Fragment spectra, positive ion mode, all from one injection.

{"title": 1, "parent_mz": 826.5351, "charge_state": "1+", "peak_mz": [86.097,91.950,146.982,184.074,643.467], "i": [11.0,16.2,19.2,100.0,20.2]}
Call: The ion is C46H78NNaO8P+. Likely class: Glycerophospholipids. Another ion of the same compound would help confirm this. Observed at 448 s. Collision energy 27.5.
Peaks:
  86.097: C5H12N+
  146.982: C2H5NaO4P+

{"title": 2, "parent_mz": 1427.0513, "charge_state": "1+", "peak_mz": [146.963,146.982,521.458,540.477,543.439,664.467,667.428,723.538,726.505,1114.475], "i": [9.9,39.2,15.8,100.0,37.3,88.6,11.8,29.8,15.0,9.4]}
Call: Unknown. Observed at 430 s. Collision energy 27.5.

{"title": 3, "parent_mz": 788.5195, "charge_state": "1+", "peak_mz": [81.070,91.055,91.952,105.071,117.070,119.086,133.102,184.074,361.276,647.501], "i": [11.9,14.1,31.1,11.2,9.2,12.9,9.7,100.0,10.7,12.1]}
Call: The ion is C40H80KNO9P+. Another ion of the same compound would help confirm this. Observed at 468 s. Collision energy 27.5.
Peaks:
  81.070: C6H9+
  91.055: C7H7+
  105.071: C8H9+
  117.070: C9H9+
  119.086: C9H11+
  133.102: C10H13+
  361.276: C23H37O3+

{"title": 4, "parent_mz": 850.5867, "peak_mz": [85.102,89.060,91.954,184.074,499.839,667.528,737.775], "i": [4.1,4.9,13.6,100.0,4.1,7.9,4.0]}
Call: Unknown. Observed at 475 s. Collision energy 27.5.

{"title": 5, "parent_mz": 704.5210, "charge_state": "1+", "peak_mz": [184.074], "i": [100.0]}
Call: [M+H]+ of PC 30:1, C38H74NO8P. Observed at 448 s. Collision energy 27.5.
Peaks:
  184.074: C5H15NO4P+

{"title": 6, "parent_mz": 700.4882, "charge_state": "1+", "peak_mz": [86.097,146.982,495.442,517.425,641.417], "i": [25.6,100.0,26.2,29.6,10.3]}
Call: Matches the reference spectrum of PC 28:0: C36H72NO8P, ion [M+Na]+. Only the total of carbons and double bonds is known. Observed at 436 s. Collision energy 27.5.
Peaks:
  86.097: C5H12N+
  146.982: C2H5NaO4P+

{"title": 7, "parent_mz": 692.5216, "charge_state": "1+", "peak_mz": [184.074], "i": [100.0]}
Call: [M+H]+ of PC 29:0, C37H74NO8P (rule-based lipid annotation). Sum composition; the individual chains are not resolved. Observed at 465 s. Collision energy 27.5.
Peaks:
  184.074: C5H15NO4P+

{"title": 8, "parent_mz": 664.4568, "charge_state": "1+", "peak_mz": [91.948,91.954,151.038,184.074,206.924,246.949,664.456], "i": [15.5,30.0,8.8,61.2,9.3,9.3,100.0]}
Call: No annotation. Observed at 403 s. Collision energy 27.5.

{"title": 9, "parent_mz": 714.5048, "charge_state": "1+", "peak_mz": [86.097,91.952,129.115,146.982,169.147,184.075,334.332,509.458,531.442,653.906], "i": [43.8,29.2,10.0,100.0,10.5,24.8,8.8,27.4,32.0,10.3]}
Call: C37H74NNaO8P+; most likely C37H74NO8P as [M+Na]+. No structure assigned. Observed at 466 s. Collision energy 27.5.
Peaks:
  86.097: C5H12N+
  146.982: C2H5NaO4P+

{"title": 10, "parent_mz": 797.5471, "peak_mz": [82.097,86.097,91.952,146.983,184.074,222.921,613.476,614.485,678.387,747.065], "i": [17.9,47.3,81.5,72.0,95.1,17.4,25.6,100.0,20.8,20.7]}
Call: Unassigned. Observed at 439 s. Collision energy 27.5.

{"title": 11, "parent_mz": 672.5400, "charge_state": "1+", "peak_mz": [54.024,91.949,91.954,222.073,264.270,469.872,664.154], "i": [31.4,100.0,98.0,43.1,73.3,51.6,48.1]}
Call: Level 3: HexCer 18:1;O2/14:0 | C38H73NO8 | [M+H]+. Observed at 443 s. Collision energy 27.5.
Peaks:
  264.270: C18H34N+

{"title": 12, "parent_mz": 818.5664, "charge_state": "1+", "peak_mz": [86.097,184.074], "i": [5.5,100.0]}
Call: The ion is C47H81NO8P+. Likely class: Glycerophospholipids. Observed at 471 s. Collision energy 27.5.
Peaks:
  86.097: C5H12N+
  184.074: C5H15NO4P+

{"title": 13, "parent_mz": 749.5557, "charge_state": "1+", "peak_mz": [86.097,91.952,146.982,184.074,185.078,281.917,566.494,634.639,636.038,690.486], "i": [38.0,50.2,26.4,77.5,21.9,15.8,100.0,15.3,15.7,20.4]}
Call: C41H79N2NaO6P+; most likely C41H79N2O6P as [M+Na]+. No structure assigned. Likely class: Sphingolipids. Observed at 446 s. Collision energy 27.5.
Peaks:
  86.097: C5H12N+
  690.486: C38H70NNaO6P+ (loss of C3H9N)

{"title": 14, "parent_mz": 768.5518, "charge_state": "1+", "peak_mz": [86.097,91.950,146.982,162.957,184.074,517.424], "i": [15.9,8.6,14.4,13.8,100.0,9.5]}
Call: Tentative composition C43H79NO8P+. Observed at 442 s. Collision energy 27.5.
Peaks:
  86.097: C5H12N+
  184.074: C5H15NO4P+
  517.424: C33H57O4+

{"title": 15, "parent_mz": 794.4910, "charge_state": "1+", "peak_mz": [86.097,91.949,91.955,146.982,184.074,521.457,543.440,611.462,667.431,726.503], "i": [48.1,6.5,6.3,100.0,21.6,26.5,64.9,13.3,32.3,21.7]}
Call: No confident match or formula. Observed at 436 s. Collision energy 27.5.

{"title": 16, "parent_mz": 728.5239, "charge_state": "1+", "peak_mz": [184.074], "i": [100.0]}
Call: [M+H]+ of PC 32:3, C40H74NO8P. Observed at 406 s. Collision energy 27.5.
Peaks:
  184.074: C5H15NO4P+

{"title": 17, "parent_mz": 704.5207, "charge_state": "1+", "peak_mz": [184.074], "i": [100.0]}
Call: [M+H]+ of PC 30:1, C38H74NO8P. Observed at 424 s. Collision energy 27.5.
Peaks:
  184.074: C5H15NO4P+

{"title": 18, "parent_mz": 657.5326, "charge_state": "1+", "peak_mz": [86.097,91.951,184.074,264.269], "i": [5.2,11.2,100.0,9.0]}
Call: C37H74N2O5P+; most likely C37H75N2O6P as [M+H-H2O]+. No structure assigned. Likely class: Sphingolipids. Observed at 413 s. Collision energy 27.5.
Peaks:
  86.097: C5H12N+
  184.074: C5H15NO4P+
  264.269: C18H34N+

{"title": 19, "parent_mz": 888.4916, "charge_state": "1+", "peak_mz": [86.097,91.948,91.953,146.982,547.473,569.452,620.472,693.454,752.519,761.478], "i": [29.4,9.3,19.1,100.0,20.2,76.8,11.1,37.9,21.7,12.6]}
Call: Unassigned. Observed at 449 s. Collision energy 27.5.

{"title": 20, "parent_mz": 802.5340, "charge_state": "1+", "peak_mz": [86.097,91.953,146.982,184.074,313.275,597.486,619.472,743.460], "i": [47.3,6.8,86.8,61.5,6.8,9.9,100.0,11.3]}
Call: The ion is C44H78NNaO8P+. Likely class: Glycerophospholipids. Observed at 474 s. Collision energy 27.5.
Peaks:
  86.097: C5H12N+
  146.982: C2H5NaO4P+
  313.275: C19H37O3+
  743.460: C41H69NaO8P+ (loss of C3H9N)

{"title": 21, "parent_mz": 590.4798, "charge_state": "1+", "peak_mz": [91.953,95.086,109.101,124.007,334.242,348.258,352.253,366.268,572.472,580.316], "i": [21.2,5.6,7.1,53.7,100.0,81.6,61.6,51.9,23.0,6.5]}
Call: C33H68NO5S+; most likely C33H67NO5S as [M+H]+. No structure assigned. Observed at 449 s. Collision energy 27.5.
Peaks:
  95.086: C7H11+
  109.101: C8H13+
  124.007: C2H6NO3S+
  334.242: C17H36NO3S+
  348.258: C18H38NO3S+
  352.253: C17H38NO4S+
  366.268: C18H40NO4S+
  572.472: C33H66NO4S+ (loss of H2O)
Ranked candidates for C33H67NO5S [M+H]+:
  2-(hexadecanoylamino)-3-hydroxyheptadecane-1-sulfonic acid, CCCCCCCCCCCCCCCC(=O)NC(CS(=O)(=O)O)C(O)CCCCCCCCCCCCCC (0.46)
  CC(C)CCCCCCCCCCCCC(=O)NC(CS(=O)(=O)O)C(O)CCCCCCCCCCCC(C)C (in silico) (0.04)
  other (0.50)

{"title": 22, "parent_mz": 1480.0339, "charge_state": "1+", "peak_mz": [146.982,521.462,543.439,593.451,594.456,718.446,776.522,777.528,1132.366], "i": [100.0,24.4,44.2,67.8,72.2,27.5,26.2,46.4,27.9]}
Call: No confident match or formula. Observed at 436 s. Collision energy 27.5.

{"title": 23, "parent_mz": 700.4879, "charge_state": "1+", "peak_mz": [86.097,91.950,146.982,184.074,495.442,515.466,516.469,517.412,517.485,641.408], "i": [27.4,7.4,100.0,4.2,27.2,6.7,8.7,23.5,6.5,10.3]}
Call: C36H72NO8P, [M+Na]+: PC 28:0 or an isomer (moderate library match). Sum composition; the individual chains are not resolved. Compound class: phosphatidylcholine. Observed at 413 s. Collision energy 27.5.
Peaks:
  86.097: C5H12N+
  146.982: C2H5NaO4P+

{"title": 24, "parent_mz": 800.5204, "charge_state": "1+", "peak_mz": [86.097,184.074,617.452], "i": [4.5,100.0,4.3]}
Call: C46H75NO8P+; most likely C46H74NO8P as [M+H]+. No structure assigned. Likely class: Glycerophospholipids. Observed at 433 s. Collision energy 27.5.
Peaks:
  86.097: C5H12N+
  184.074: C5H15NO4P+

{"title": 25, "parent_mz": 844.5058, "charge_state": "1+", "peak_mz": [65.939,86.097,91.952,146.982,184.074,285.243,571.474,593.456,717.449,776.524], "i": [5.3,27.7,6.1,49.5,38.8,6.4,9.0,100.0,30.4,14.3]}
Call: Unknown. Observed at 436 s. Collision energy 27.5.

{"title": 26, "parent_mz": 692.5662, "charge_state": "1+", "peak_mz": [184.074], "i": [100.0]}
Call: C38H79NO7P+; most likely C38H78NO7P as [M+H]+. No structure assigned. Likely class: Glycerophospholipids. Observed at 466 s. Collision energy 27.5.
Peaks:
  184.074: C5H15NO4P+

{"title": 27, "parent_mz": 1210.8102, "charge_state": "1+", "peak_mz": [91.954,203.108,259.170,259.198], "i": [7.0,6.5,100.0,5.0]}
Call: No annotation. Observed at 425 s. Collision energy 27.5.

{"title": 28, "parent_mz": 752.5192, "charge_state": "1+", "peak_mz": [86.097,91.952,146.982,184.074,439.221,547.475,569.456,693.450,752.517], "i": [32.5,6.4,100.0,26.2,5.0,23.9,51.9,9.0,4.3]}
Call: The ion is C40H76NNaO8P+. Likely class: Glycerophospholipids. Observed at 436 s. Collision energy 27.5.
Peaks:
  86.097: C5H12N+
  146.982: C2H5NaO4P+
  439.221: C21H37NaO6P+
  693.450: C37H67NaO8P+ (loss of C3H9N)
  752.517: C40H76NNaO8P+ (precursor)

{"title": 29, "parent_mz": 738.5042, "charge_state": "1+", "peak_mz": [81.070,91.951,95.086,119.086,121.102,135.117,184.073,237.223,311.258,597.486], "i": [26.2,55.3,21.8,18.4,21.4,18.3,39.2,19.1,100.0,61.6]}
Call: The ion is C41H73NO8P+. Likely class: Glycerophospholipids. Observed at 468 s. Collision energy 27.5.
Peaks:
  81.070: C6H9+
  95.086: C7H11+
  119.086: C9H11+
  121.102: C9H13+
  135.117: C10H15+
  184.073: C5H15NO4P+
  237.223: C16H29O+
  311.258: C19H35O3+

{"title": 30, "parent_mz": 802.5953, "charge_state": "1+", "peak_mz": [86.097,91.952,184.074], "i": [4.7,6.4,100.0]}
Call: [M+H]+ of PC 36:2;O, C44H84NO9P. Observed at 409 s. Collision energy 27.5.
Peaks:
  86.097: C5H12N+
  184.074: C5H15NO4P+

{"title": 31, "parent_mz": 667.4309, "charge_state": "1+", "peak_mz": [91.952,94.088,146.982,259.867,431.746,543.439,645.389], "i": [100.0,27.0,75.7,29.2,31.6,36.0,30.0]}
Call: Unassigned. Observed at 434 s. Collision energy 27.5.

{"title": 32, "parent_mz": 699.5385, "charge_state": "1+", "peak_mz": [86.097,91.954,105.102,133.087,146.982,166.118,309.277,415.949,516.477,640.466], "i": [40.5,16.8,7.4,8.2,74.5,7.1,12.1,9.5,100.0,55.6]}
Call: [M+Na]+ of SM 32:0;O2, C37H77N2O6P. Observed at 445 s. Collision energy 27.5.
Peaks:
  86.097: C5H12N+
  105.102: C4H13N2O+
  146.982: C2H5NaO4P+
  640.466: C34H68NNaO6P+ (loss of C3H9N)

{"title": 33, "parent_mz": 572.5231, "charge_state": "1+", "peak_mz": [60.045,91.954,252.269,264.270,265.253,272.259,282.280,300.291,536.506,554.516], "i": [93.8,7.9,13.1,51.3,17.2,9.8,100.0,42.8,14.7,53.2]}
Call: The ion is C34H70NO5+. Observed at 471 s. Collision energy 27.5.
Peaks:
  60.045: C2H6NO+
  252.269: C17H34N+
  264.270: C18H34N+
  265.253: C18H33O+
  272.259: C16H34NO2+
  282.280: C18H36NO+
  300.291: C18H38NO2+
  536.506: C34H66NO3+ (loss of 2 H2O)
  554.516: C34H68NO4+ (loss of H2O)

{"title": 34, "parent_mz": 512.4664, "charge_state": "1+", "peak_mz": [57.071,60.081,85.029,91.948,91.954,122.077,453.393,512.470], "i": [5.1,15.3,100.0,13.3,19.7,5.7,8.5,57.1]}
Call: Fragments are those of a acylcarnitine. Mass fits CAR 24:0, C31H61NO4, as [M+H]+. Observed at 420 s. Collision energy 27.5.
Peaks:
  57.071: C4H9+
  60.081: C3H10N+
  85.029: C4H5O2+
  453.393: C28H53O4+ (loss of C3H9N)
  512.470: C31H62NO4+ (precursor)

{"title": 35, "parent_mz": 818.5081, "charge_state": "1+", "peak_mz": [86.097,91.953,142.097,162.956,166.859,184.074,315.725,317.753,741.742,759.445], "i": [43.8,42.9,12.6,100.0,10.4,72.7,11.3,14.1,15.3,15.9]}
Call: [M+K]+ of PC 36:5, C44H78NO8P. Another ion of the same compound would help confirm this. Observed at 442 s. Collision energy 27.5.
Peaks:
  86.097: C5H12N+
  162.956: C2H5KO4P+
  759.445: C41H69KO8P+ (loss of C3H9N)

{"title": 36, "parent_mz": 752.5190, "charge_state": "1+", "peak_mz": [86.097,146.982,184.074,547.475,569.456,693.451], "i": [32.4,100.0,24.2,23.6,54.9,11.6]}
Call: C40H76NNaO8P+; most likely C40H76NO8P as [M+Na]+. No structure assigned. Observed at 460 s. Collision energy 27.5.
Peaks:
  86.097: C5H12N+
  146.982: C2H5NaO4P+
  693.451: C37H67NaO8P+ (loss of C3H9N)

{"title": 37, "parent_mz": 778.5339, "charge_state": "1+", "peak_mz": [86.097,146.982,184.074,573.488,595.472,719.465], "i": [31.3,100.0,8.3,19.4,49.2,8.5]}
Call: The ion is C42H78NNaO8P+. Likely class: Glycerophospholipids. Observed at 458 s. Collision energy 27.5.
Peaks:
  86.097: C5H12N+
  146.982: C2H5NaO4P+
  719.465: C39H69NaO8P+ (loss of C3H9N)

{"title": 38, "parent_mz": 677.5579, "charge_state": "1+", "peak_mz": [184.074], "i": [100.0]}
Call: sphingomyelin; SM 32:0;O2; C37H77N2O6P; [M+H]+. Only the total of carbons and double bonds is known. Observed at 448 s. Collision energy 27.5.
Peaks:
  184.074: C5H15NO4P+

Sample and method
Species: Mus musculus
MS platform: Thermo Q Exactive Orbitrap
Treatment: vehicle
Medium: linoleic acid-enriched diet
Material: blood plasma
Sample: chromatography: Reversed phase; Thermo Acclaim C30 (150 x 2.1mm,3um); sample source: Plasma; diet: LA
Title: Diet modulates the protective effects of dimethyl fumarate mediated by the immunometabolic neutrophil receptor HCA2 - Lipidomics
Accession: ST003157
